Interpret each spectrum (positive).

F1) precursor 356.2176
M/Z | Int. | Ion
70.0675 | 649 | 
96.0452 | 40 | 
112.0762 | 735 | C6H10NO+
120.0824 | 41 | 
140.0706 | 999 | C7H10NO2+
152.1113 | 85 | 
194.1116 | 56 | 
201.0497 | 34 | 
211.1450 | 173 | C11H19N2O2+
229.1624 | 32 | 
236.1041 | 33 | 
238.0794 | 33 | 
239.1372 | 251 | 
310.1253 | 37 | 
Assignment: Ion C17H30N3O5+, likely [M+H]+ of C17H29N3O5; structure open. (p = 0.97). Retention time: 619 s.
Chance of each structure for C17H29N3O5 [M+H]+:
- CC(=O)N1CCCC1C(=O)NC(C(=O)NC(C(=O)O)C(C)C)C(C)C (in silico): 15%
- none of these: 85%

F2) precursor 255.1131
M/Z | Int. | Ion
115.0540 | 77 | C9H7+
127.0561 | 48 | 
140.0509 | 85 | 
154.0649 | 172 | C11H8N+
167.0663 | 121 | 
168.0677 | 169 | 
169.0770 | 54 | C11H9N2+ loss of C4H6O2
181.0750 | 326 | C12H9N2+ loss of C3H6O2
182.0842 | 116 | 
193.0745 | 129 | 
194.0807 | 37 | 
209.1072 | 999 | C14H13N2+ loss of CH2O2
237.1022 | 646 | C15H13N2O+ loss of H2O
255.1144 | 203 | precursor
Assignment: Level 3: related to the [M+H]+ ion of 3-(9H-pyrido(3,4-b)indol-1-yl)propanoic acid, O=C(O)CCc1nccc2c1[nH]c1ccccc12, with +CH2 (+14.0157 Da). So [M+H]+ of C15H14N2O2. Treat the relationship as a lead only. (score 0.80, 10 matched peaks). Retention time: 654 s.

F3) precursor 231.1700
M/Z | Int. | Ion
71.0508 | 140 | 
72.0553 | 110 | 
81.0334 | 108 | C5H5O+
86.0969 | 999 | C5H12N+
87.0952 | 35 | 
99.0446 | 260 | C5H7O2+
100.0457 | 185 | 
128.0638 | 42 | 
144.0418 | 34 | 
149.1075 | 37 | 
157.1301 | 130 | 
160.1318 | 380 | 
185.1308 | 44 | 
213.0629 | 41 | 
Assignment: Ion C11H23N2O3+, likely [M+H]+ of C11H22N2O3; structure open. (p = 0.95). Retention time: 647 s.
Chance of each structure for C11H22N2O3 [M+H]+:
- ethyl 2-[[(2S)-2-aminopropanoyl]amino]-3-methylpentanoate, CCOC(=O)C(NC(=O)C(C)N)C(C)CC: 13%
- none of these: 87%

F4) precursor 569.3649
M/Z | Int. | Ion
70.0676 | 92 | 
86.0984 | 98 | 
147.0760 | 111 | C5H11N2O3+
185.1668 | 224 | 
213.1195 | 64 | C5H17N4O5+
213.1567 | 214 | 
227.1026 | 50 | 
244.1272 | 999 | C5H18N5O6+
298.1229 | 51 | C21H16NO+
357.2097 | 215 | C11H29N6O7+
364.1042 | 70 | 
435.1969 | 153 | 
551.2417 | 155 | 
569.3592 | 246 | 
Assignment: Ion C27H49N6O7+, likely [M+H]+ of C27H48N6O7; structure open. (p = 0.94). Retention time: 609 s.

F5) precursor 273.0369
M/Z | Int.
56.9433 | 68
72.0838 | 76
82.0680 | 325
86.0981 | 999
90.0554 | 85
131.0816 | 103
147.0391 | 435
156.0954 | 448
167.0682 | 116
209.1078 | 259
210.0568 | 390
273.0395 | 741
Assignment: Unknown. Retention time: 609 s.

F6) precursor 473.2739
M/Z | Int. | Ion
70.0678 | 154 | 
86.0981 | 40 | 
116.0722 | 93 | 
120.0816 | 101 | C8H10N+
144.1018 | 54 | C7H14NO2+
213.1233 | 999 | C10H17N2O3+
217.1201 | 21 | 
231.1333 | 30 | 
233.1631 | 77 | 
241.1207 | 54 | 
261.1628 | 36 | 
340.1931 | 49 | 
Assignment: Ion C25H37N4O5+, likely [M+H]+ of C25H36N4O5; structure open. (p = 0.94). Retention time: 641 s.
Chance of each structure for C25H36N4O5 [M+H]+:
- Ile-Phe-Pro-Pro, CCC(C)C(N)C(=O)NC(Cc1ccccc1)C(=O)N1CCCC1C(=O)N1CCCC1C(=O)O: 11%
- CCC(C)C(NC(=O)C(N)Cc1ccccc1)C(=O)N1CCCC1C(=O)N1CCCC1C(=O)O (in silico): 11%
- CC(C)CC(NC(=O)C(N)Cc1ccccc1)C(=O)N1CCCC1C(=O)N1CCCC1C(=O)O (in silico): 9%
- none of these: 69%

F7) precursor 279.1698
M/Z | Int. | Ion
77.0403 | 80 | 
86.0973 | 39 | 
91.0551 | 38 | 
93.0694 | 49 | C7H9+
103.0547 | 242 | C8H7+
120.0813 | 999 | C8H10N+
121.0280 | 38 | 
149.0231 | 381 | C8H5O3+
201.0469 | 41 | 
Assignment: Ion C15H23N2O3+, likely [M+H]+ of C15H22N2O3; structure open. Likely class: Carboxylic acids and derivatives. (p = 0.98). Retention time: 613 s.
Chance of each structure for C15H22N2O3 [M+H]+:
- H-Leu-Phe-OH, CC(C)CC(N)C(=O)NC(Cc1ccccc1)C(=O)O: 5%
- H-Phe-Leu-OH, CC(C)CC(NC(=O)C(N)Cc1ccccc1)C(=O)O: 5%
- none of these: 90%

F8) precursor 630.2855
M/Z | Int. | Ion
84.0458 | 100 | 
101.0690 | 80 | 
129.0658 | 71 | C5H9N2O2+
222.0886 | 177 | C10H12N3O3+
231.1020 | 67 | C14H15O3+
240.0987 | 312 | 
257.1295 | 83 | C15H17N2O2+
351.1295 | 124 | C15H19N4O6+
368.1538 | 999 | 
487.2187 | 100 | 
487.2470 | 124 | 
515.2086 | 433 | 
515.2290 | 337 | 
630.2922 | 656 | precursor
Assignment: Ion C29H40N7O9+, likely [M+H]+ of C29H39N7O9; structure open. (p = 0.91). Retention time: 617 s.
Chance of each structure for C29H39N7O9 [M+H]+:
- NC(=O)CCC(NC(=O)C1CCC(=O)N1)C(=O)NC(CCC(N)=O)C(=O)NC(Cc1ccccc1)C(=O)N1CCCC1C(=O)O (in silico): 21%
- none of these: 79%

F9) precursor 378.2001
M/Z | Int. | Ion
70.0659 | 21 | C4H8N+
86.0945 | 19 | 
118.0720 | 17 | 
120.0794 | 33 | C6H11NNa+
122.0926 | 20 | C3H12N3O2+
138.0507 | 29 | 
164.0636 | 22 | 
182.0816 | 93 | C9H12NO3+
235.1417 | 113 | C11H20N2NaO2+
267.0813 | 15 | 
271.0352 | 15 | 
281.1466 | 417 | C12H22N2NaO4+ loss of C5H7NO
299.0530 | 39 | 
378.1997 | 999 | precursor
Assignment: Ion C17H29N3NaO5+, likely [M+Na]+ of C17H29N3O5; structure open. (p = 0.96). Retention time: 649 s.

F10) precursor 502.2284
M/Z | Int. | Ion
70.0677 | 191 | 
84.0461 | 61 | 
129.0660 | 64 | C5H9N2O2+
167.0790 | 26 | 
212.1049 | 39 | 
217.1335 | 34 | 
240.0970 | 52 | C10H14N3O4+
263.1388 | 999 | C14H19N2O3+
292.1143 | 35 | 
292.1342 | 34 | 
337.1371 | 21 | 
484.1911 | 35 | 
Assignment: Ion C24H32N5O7+, likely [M+H]+ of C24H31N5O7; structure open. (p = 0.99). Retention time: 621 s.
Chance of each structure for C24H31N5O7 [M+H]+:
- NC(=O)CCC(NC(=O)C1CCC(=O)N1)C(=O)N1CCCC1C(=O)NC(Cc1ccccc1)C(=O)O (in silico): 17%
- none of these: 83%

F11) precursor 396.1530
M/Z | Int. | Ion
70.0660 | 9 | 
188.0741 | 10 | 
203.0797 | 12 | 
209.0853 | 19 | 
231.0735 | 123 | C10H12N2NaO3+
248.1114 | 10 | 
249.0846 | 418 | C10H14N2NaO4+
283.1181 | 10 | 
285.1126 | 9 | 
285.1274 | 19 | 
306.1788 | 9 | 
378.1638 | 13 | 
396.1551 | 999 | precursor
Assignment: Ion C19H23N3NaO5+, likely [M+Na]+ of C19H23N3O5; structure open. (p = 0.96). Retention time: 654 s.
Chance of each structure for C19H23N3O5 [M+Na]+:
- O=C1CCC(C(=O)N2CCCC2C(=O)NC(Cc2ccccc2)C(=O)O)N1 (in silico): 14%
- none of these: 86%

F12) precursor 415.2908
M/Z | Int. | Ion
72.0824 | 190 | 
86.0977 | 999 | C5H12N+
157.1674 | 73 | 
173.1255 | 164 | 
185.1674 | 999 | 
201.1232 | 137 | C9H17N2O3+
203.1408 | 633 | C9H19N2O3+
213.1607 | 891 | C11H21N2O2+
224.0795 | 70 | 
227.1712 | 70 | 
272.1777 | 77 | 
326.2478 | 119 | 
387.1163 | 61 | 
415.2851 | 301 | 
Assignment: Ion C20H39N4O5+, likely [M+H]+ of C20H38N4O5; structure open. Likely class: Polypeptides. (p = 0.95). Retention time: 631 s.

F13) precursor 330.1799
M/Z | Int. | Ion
99.0934 | 62 | 
130.0641 | 118 | C9H8N+
143.0741 | 369 | 
144.0836 | 143 | 
156.0857 | 91 | 
158.0956 | 999 | C11H12N+
167.0725 | 104 | 
168.0789 | 212 | 
170.0970 | 157 | C12H12N+
184.0753 | 99 | C12H10NO+
185.1053 | 122 | 
196.0739 | 96 | 
313.1503 | 110 | 
330.1765 | 141 | 
Assignment: Ion C18H24N3O3+, likely [M+H]+ of C18H23N3O3; structure open. (p = 0.97). Retention time: 626 s.
Chance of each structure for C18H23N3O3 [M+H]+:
- CC1NC(C(=O)NC(C(=O)O)C(C)C)Cc2c1[nH]c1ccccc21 (in silico): 13%
- none of these: 87%

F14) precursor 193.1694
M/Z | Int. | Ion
68.0514 | 100 | 
69.0707 | 23 | C5H9+
77.0383 | 42 | C6H5+
82.0632 | 34 | 
91.0555 | 82 | C7H7+
108.0789 | 29 | 
109.0751 | 570 | C6H9N2+ loss of C6H12
110.0975 | 51 | C7H12N+ loss of C5H9N
121.0764 | 46 | C7H9N2+ loss of C5H12
135.0909 | 24 | C8H11N2+ loss of C4H10
149.1073 | 515 | C9H13N2+ loss of C3H8
150.0386 | 34 | 
150.1144 | 487 | 
193.1702 | 999 | precursor
Assignment: Ion C12H21N2+, likely [M+H]+ of C12H20N2; structure open. (p = 0.90). Retention time: 647 s.
Chance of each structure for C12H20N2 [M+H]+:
- CC(C)Cc1nc2c([nH]1)CC(C)CC2: 25%
- 2-butyl-6-methyl-4,5,6,7-tetrahydro-1H-benzimidazole, CCCCc1nc2c([nH]1)CC(C)CC2: 15%
- CC(C)Cc1nc2c([nH]1)CCCC2C: 3%
- none of these: 57%

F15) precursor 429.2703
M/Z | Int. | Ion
70.0677 | 542 | 
72.0817 | 115 | C4H10N+
86.0971 | 323 | C5H12N+
116.0731 | 207 | 
173.1272 | 187 | C8H17N2O2+
185.1118 | 141 | 
187.1487 | 106 | C14H19+
197.1288 | 370 | C10H17N2O2+
215.1416 | 388 | 
229.1541 | 999 | C11H21N2O3+
289.1439 | 88 | C17H21O4+
296.1989 | 433 | 
298.1497 | 89 | 
411.1754 | 105 | 
Assignment: Composition C20H37N4O6+; not identified further. (p = 0.91). Retention time: 630 s.

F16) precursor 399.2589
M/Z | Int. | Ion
70.0672 | 97 | 
72.0829 | 345 | 
86.0971 | 450 | C5H12N+
116.0715 | 313 | C5H10NO2+
153.0513 | 93 | C3H9N2O5+
157.1323 | 572 | 
171.1194 | 98 | 
185.1297 | 999 | C9H17N2O2+
215.1383 | 607 | C10H19N2O3+
239.1806 | 161 | 
284.1551 | 70 | 
284.1974 | 343 | C14H26N3O3+
353.1393 | 78 | 
381.1889 | 65 | 
Assignment: Ion C19H35N4O5+, likely [M+H]+ of C19H34N4O5; structure open. (p = 0.96). Retention time: 616 s.
Chance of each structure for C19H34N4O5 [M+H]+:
- CCC(C)C(N)C(=O)NC(C)C(=O)NC(C(=O)N1CCCC1C(=O)O)C(C)C: 5%
- CC(C)CC(NC(=O)C(C)N)C(=O)NC(C(=O)N1CCCC1C(=O)O)C(C)C (in silico): 3%
- CCC(C)C(NC(=O)C(C)N)C(=O)NC(C(=O)N1CCCC1C(=O)O)C(C)C (in silico): 3%
- none of these: 89%

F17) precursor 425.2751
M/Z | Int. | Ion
70.0671 | 536 | 
72.0816 | 77 | C4H10N+
86.0965 | 246 | C5H12N+
98.0608 | 55 | C5H8NO+
116.0706 | 162 | C5H10NO2+
169.1324 | 616 | C9H17N2O+
183.1472 | 586 | 
197.1281 | 999 | C10H17N2O2+
211.1443 | 297 | C11H19N2O2+
229.1555 | 204 | C11H21N2O3+
282.2162 | 110 | C15H28N3O2+
310.2130 | 601 | C16H28N3O3+
326.2103 | 227 | 
425.2752 | 900 | precursor
Assignment: Ion C21H37N4O5+, likely [M+H]+ of C21H36N4O5; structure open. (p = 0.93). Retention time: 629 s.
Chance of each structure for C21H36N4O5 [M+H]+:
- CC(C)CC(N)C(=O)N1CCCC1C(=O)NC(C(=O)N1CCCC1C(=O)O)C(C)C (in silico): 14%
- CCC(C)C(N)C(=O)N1CCCC1C(=O)NC(C(=O)N1CCCC1C(=O)O)C(C)C (in silico): 4%
- none of these: 82%

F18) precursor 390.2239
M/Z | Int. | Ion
69.0720 | 40 | 
72.0449 | 101 | C3H6NO+
86.0978 | 409 | 
117.0643 | 41 | 
118.0490 | 279 | C4H8NO3+
145.0608 | 110 | C5H9N2O3+
185.1253 | 39 | 
196.1043 | 45 | 
213.1330 | 40 | 
231.1351 | 999 | C10H19N2O4+
245.1836 | 71 | 
259.1306 | 185 | C11H19N2O5+
268.9962 | 72 | 
293.1512 | 62 | C15H21N2O4+ loss of C2H11NO3
Assignment: Ion C17H32N3O7+, likely [M+H]+ of C17H31N3O7; structure open. (p = 0.97). Retention time: 609 s.

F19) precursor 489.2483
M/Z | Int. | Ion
70.0677 | 90 | 
120.0817 | 144 | C8H10N+
154.0744 | 91 | 
172.1128 | 44 | C12H14N+
217.1350 | 109 | C13H17N2O+
245.1289 | 999 | C14H17N2O2+
Assignment: Composition C28H33N4O4+; not identified further. Likely class: Carboxylic acids and derivatives. (p = 1.00). Retention time: 652 s.

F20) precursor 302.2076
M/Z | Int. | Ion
69.0722 | 102 | 
75.0563 | 144 | C2H7N2O+
86.0973 | 999 | C5H12N+
132.1021 | 71 | C6H14NO2+
143.1175 | 952 | C7H15N2O+
171.1106 | 135 | 
211.9808 | 23 | 
Assignment: Ion C14H28N3O4+, likely [M+H]+ of C14H27N3O4; structure open. (p = 0.99). Retention time: 614 s.
Chance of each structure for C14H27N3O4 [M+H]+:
- Gly-Ile-Ile, CCC(C)C(NC(=O)C(NC(=O)CN)C(C)CC)C(=O)O: 17%
- Gly-Leu-Ile, CCC(C)C(NC(=O)C(CC(C)C)NC(=O)CN)C(=O)O: 5%
- Gly-Ile-Leu, CCC(C)C(NC(=O)CN)C(=O)NC(CC(C)C)C(=O)O: 4%
- none of these: 74%

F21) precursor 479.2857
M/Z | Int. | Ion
86.0980 | 710 | 
120.0822 | 116 | C8H10N+
157.1320 | 555 | 
182.0785 | 116 | 
185.1273 | 615 | C9H17N2O2+
219.1449 | 85 | C8H19N4O3+
235.1230 | 103 | C16H15N2+
245.1226 | 150 | C9H17N4O4+
249.1591 | 174 | C14H21N2O2+
252.1268 | 122 | 
295.1620 | 999 | C10H23N4O6+
298.2015 | 255 | C16H28NO4+
298.2167 | 99 | C20H28NO+
415.1525 | 88 | 
Assignment: Ion C24H39N4O6+, likely [M+H]+ of C24H38N4O6; structure open. (p = 0.93). Retention time: 650 s.
Chance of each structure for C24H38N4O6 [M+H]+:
- CCC(C)C(NC(=O)C(C)N)C(=O)NC(C(=O)NC(Cc1ccc(O)cc1)C(=O)O)C(C)CC (in silico): 7%
- CCC(C)C(NC(=O)C(C)N)C(=O)NC(CC(C)C)C(=O)NC(Cc1ccc(O)cc1)C(=O)O (in silico): 3%
- none of these: 90%

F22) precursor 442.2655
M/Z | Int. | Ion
72.0824 | 268 | 
86.0960 | 78 | C5H12N+
116.0708 | 132 | C5H10NO2+
127.0855 | 57 | 
169.0969 | 202 | C8H13N2O2+
183.1114 | 55 | 
186.1216 | 88 | 
197.0918 | 284 | C9H13N2O3+
200.1386 | 131 | C9H18N3O2+
214.1183 | 999 | C9H16N3O3+
229.1533 | 322 | 
282.1805 | 102 | C14H24N3O3+
327.2007 | 457 | C15H27N4O4+
442.2598 | 68 | 
Assignment: Ion C20H36N5O6+, likely [M+H]+ of C20H35N5O6; structure open. (p = 0.99). Retention time: 613 s.

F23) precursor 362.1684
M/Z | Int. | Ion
70.0680 | 12 | 
72.0843 | 9 | 
138.0512 | 101 | 
152.0305 | 15 | 
178.1028 | 11 | 
215.1408 | 35 | 
219.1081 | 23 | 
247.0942 | 17 | C12H16NaO4+
247.1110 | 18 | 
260.1123 | 9 | 
265.1170 | 274 | 
334.1849 | 22 | 
344.1416 | 17 | 
362.1670 | 999 | precursor
Assignment: Ion C16H25N3NaO5+, likely [M+Na]+ of C16H25N3O5; structure open. (p = 0.94). Retention time: 636 s.
Chance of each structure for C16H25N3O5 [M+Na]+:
- CCC(C)C(NC(=O)C1CCC(=O)N1)C(=O)N1CCCC1C(=O)O: 29%
- CC(C)CC(NC(=O)C1CCC(=O)N1)C(=O)N1CCCC1C(=O)O: 26%
- none of these: 45%

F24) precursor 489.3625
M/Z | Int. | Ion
70.0663 | 65 | C4H8N+
72.0826 | 226 | 
86.0984 | 29 | 
146.1179 | 512 | C7H16NO2+
171.1487 | 122 | C9H19N2O+
181.0989 | 30 | 
196.0749 | 33 | 
199.1397 | 40 | 
201.1269 | 36 | 
244.1189 | 40 | C11H18NO5+
245.1866 | 999 | C12H25N2O3+
246.1655 | 45 | 
249.1670 | 58 | 
277.1393 | 42 | C11H21N2O6+
Assignment: Composition C24H49N4O6+; not identified further. Likely class: Carboxylic acids and derivatives. (p = 0.99). Retention time: 621 s.

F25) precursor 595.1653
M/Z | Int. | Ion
337.0678 | 439 | 
351.0889 | 448 | C20H15O6+
355.0911 | 567 | 
391.0751 | 473 | C11H19O15+
409.0946 | 999 | C15H21O13+
427.1048 | 769 | C22H19O9+
433.0907 | 682 | C24H17O8+
457.1176 | 455 | C16H25O15+
499.1138 | 396 | 
511.1178 | 440 | 
523.1121 | 324 | C23H23O14+ loss of C4H8O
559.1417 | 542 | C27H27O13+ loss of 2 H2O
559.1946 | 335 | 
577.1652 | 511 | 
Assignment: Composition C27H31O15+; not identified further. (p = 1.00). Retention time: 608 s.

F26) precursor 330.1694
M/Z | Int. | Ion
156.0777 | 58 | 
166.0638 | 284 | 
167.0722 | 45 | 
168.0814 | 42 | C12H10N+
184.0744 | 221 | C12H10NO+
185.0819 | 141 | C9H13O4+
210.0893 | 84 | 
211.0940 | 105 | 
216.1011 | 107 | C13H14NO2+
254.1539 | 94 | C17H20NO+ loss of C2H4O3
270.1460 | 30 | 
298.1455 | 176 | C18H20NO3+ loss of CH4O
299.1538 | 474 | 
330.1701 | 999 | precursor
Assignment: Level 4: C19H23NO4 | [M+H]+. Retention time: 636 s.

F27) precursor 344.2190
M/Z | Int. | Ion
55.0573 | 100 | 
69.0718 | 71 | 
72.0819 | 601 | C4H10N+
86.0975 | 957 | C5H12N+
128.1035 | 65 | 
132.1029 | 41 | C6H14NO2+
162.1031 | 73 | C9H12N3+
185.1639 | 999 | C10H21N2O+
189.1245 | 84 | C8H17N2O3+
199.0702 | 29 | 
213.1575 | 302 | 
245.1860 | 152 | C12H25N2O3+ loss of C4H5NO2
326.1510 | 35 | 
327.1508 | 42 | 
Assignment: Ion C16H30N3O5+, likely [M+H]+ of C16H29N3O5; structure open. Likely class: Carboxylic acids and derivatives. (p = 0.96). Retention time: 640 s.

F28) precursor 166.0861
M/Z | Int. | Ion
50.0207 | 24 | 
51.0266 | 57 | 
53.0411 | 319 | 
68.0536 | 61 | 
69.0339 | 136 | C4H5O+ loss of C5H7NO
70.0657 | 250 | C4H8N+ loss of C5H4O2
77.0387 | 50 | C6H5+ loss of C3H7NO2
81.0338 | 999 | C5H5O+ loss of C4H7NO
98.0599 | 235 | C5H8NO+ loss of C4H4O
103.0535 | 166 | C8H7+ loss of CH5NO2
Assignment: Ion C9H12NO2+, likely [M+H]+ of C9H11NO2; structure open. (p = 0.98). Retention time: 615 s.
Chance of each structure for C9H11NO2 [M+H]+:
- 1-(furan-2-ylmethyl)pyrrolidin-2-one, O=C1CCCN1Cc1ccco1: 36%
- none of these: 64%

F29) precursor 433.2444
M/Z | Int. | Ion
70.0678 | 356 | 
86.0967 | 160 | C5H12N+
120.0831 | 241 | 
188.0699 | 65 | C11H10NO2+
217.1331 | 784 | C13H17N2O+
233.1626 | 263 | 
245.1264 | 999 | 
261.1679 | 77 | 
263.1350 | 222 | C9H19N4O5+
265.0569 | 58 | C10H9N4O5+
281.0660 | 80 | 
336.1444 | 131 | 
336.1681 | 65 | 
358.2083 | 135 | 
Assignment: Ion C22H33N4O5+, likely [M+H]+ of C22H32N4O5; structure open. (p = 0.95). Retention time: 623 s.

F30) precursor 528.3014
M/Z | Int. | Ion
86.0975 | 684 | C5H12N+
116.0698 | 196 | C5H10NO2+
143.1177 | 456 | C7H15N2O+
171.1117 | 282 | 
215.1373 | 239 | 
227.1029 | 819 | C10H15N2O4+
243.1303 | 412 | C6H19N4O6+
284.1907 | 466 | 
300.1456 | 229 | C14H22NO6+
358.1952 | 151 | 
385.2227 | 185 | 
385.2464 | 216 | 
413.2402 | 999 | C19H33N4O6+
528.2989 | 436 | precursor
Assignment: Ion C24H42N5O8+, likely [M+H]+ of C24H41N5O8; structure open. (p = 0.98). Retention time: 631 s.

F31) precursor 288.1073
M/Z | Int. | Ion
67.0213 | 231 | 
69.0722 | 219 | 
138.0190 | 839 | C6H4NO3+
138.0920 | 133 | C8H12NO+
150.0197 | 426 | C7H4NO3+
155.1160 | 159 | 
156.0291 | 587 | C6H6NO4+
164.0340 | 236 | 
178.0856 | 264 | C10H12NO2+
206.0820 | 999 | C11H12NO3+ loss of CH6O4
224.0923 | 640 | C11H14NO4+ loss of CH2O2 + H2O
225.1237 | 418 | 
242.1059 | 184 | 
252.0830 | 225 | 
Assignment: Ion C12H18NO7+, likely [M+H]+ of C12H17NO7; structure open. (p = 0.95). Retention time: 642 s.

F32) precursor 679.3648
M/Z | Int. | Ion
70.0663 | 81 | C4H8N+
86.0966 | 32 | 
116.0713 | 824 | C5H10NO2+
197.1271 | 296 | 
225.1223 | 80 | 
339.1097 | 32 | 
340.1863 | 999 | C16H26N3O5+
679.3586 | 32 | precursor
Assignment: Composition C32H51N6O10+; not identified further. (p = 0.97). Retention time: 636 s.

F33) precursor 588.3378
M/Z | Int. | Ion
70.0664 | 72 | C4H8N+
86.0973 | 26 | 
116.0679 | 23 | 
136.0766 | 120 | C8H10NO+
213.1226 | 999 | C10H17N2O3+
214.1118 | 30 | 
235.1423 | 158 | 
263.1367 | 65 | 
263.1475 | 51 | 
326.2125 | 30 | 
376.2333 | 22 | 
473.2874 | 58 | 
570.2313 | 36 | 
588.3347 | 52 | precursor
Assignment: Ion C30H46N5O7+, likely [M+H]+ of C30H45N5O7; structure open. (p = 0.98). Retention time: 613 s.
Chance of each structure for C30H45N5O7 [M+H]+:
- CCC(C)C(NC(=O)C(NC(=O)C(N)Cc1ccc(O)cc1)C(C)C)C(=O)N1CCCC1C(=O)N1CCCC1C(=O)O (in silico): 14%
- CC(C)CC(NC(=O)C(NC(=O)C(N)Cc1ccc(O)cc1)C(C)C)C(=O)N1CCCC1C(=O)N1CCCC1C(=O)O (in silico): 7%
- none of these: 79%

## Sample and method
Source given for the study: vinegar
Instrument: Agilent 5977B,  TripleTOF5600
Material: commercial vinegar
Study: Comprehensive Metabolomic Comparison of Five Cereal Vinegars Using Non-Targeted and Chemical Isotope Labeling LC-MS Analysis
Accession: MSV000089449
